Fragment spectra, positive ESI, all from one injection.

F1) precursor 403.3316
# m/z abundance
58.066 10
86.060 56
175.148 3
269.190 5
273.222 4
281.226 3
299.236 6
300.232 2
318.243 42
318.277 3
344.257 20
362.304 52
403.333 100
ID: Composition C25H43N2O2+; not identified further. Confidence 0.97. RT = 4.7 min.
Assigned peaks: 403.333: C25H43N2O2+ (precursor) | 362.304: C23H40NO2+ (loss of C2H3N) | 344.257: C22H34NO2+ (loss of C3H9N) | 318.243: C20H32NO2+ (loss of C5H11N) | 300.232: C20H30NO+ (loss of C5H13NO) | 299.236: C21H31O+ (loss of C4H12N2O) | 175.148: C13H19+ | 86.060: C4H8NO+ | 58.066: C3H8N+

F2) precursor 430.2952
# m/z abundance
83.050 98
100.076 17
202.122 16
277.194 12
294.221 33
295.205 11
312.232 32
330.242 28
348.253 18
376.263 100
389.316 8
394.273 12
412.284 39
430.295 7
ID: Composition C26H40NO4+; not identified further. Confidence 0.99. RT = 4.7 min.
Assigned peaks: 430.295: C26H40NO4+ (precursor) | 412.284: C26H38NO3+ (loss of H2O) | 394.273: C26H36NO2+ (loss of 2 H2O) | 376.263: C26H34NO+ (loss of 3 H2O) | 348.253: C21H34NO3+ (loss of C5H6O) | 330.242: C21H32NO2+ (loss of C5H8O2) | 312.232: C21H30NO+ (loss of C5H10O3) | 295.205: C21H27O+ (loss of C5H13NO3) | 294.221: C21H28N+ (loss of C5H12O4) | 202.122: C13H16NO+ | 100.076: C5H10NO+ | 83.050: C5H7O+

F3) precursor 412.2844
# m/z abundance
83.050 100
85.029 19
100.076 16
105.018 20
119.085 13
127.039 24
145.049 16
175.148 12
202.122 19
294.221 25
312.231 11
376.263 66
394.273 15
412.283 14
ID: Formula only (level 4): ion C26H38NO3+; adduct uncertain. May be an in-source fragment of F2. RT = 4.7 min.
Assigned peaks: 412.283: C26H38NO3+ (precursor) | 394.273: C26H36NO2+ (loss of H2O) | 376.263: C26H34NO+ (loss of 2 H2O) | 312.231: C21H30NO+ (loss of C5H8O2) | 294.221: C21H28N+ (loss of C5H10O3) | 202.122: C13H16NO+ | 175.148: C13H19+ | 127.039: C6H7O3+ | 119.085: C9H11+ | 100.076: C5H10NO+ | 85.029: C4H5O2+ | 83.050: C5H7O+

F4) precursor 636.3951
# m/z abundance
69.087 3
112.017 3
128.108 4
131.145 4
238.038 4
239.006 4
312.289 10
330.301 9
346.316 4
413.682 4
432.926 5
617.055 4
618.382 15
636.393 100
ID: Not annotated. RT = 4.7 min

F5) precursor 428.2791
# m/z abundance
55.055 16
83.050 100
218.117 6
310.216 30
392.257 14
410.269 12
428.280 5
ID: Composition C26H38NO4+; not identified further. Class: Prenol lipids. Confidence 0.99. RT = 4.8 min.
Assigned peaks: 428.280: C26H38NO4+ (precursor) | 410.269: C26H36NO3+ (loss of H2O) | 392.257: C26H34NO2+ (loss of 2 H2O) | 310.216: C21H28NO+ (loss of C5H10O3) | 218.117: C13H16NO2+ | 83.050: C5H7O+ | 55.055: C4H7+

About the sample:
Organism: Zamioculcas zamiifolia
Mass spectrometer: Orbitrap Fusion
Material: stem
Setting: botanical garden, adult live plants
Project: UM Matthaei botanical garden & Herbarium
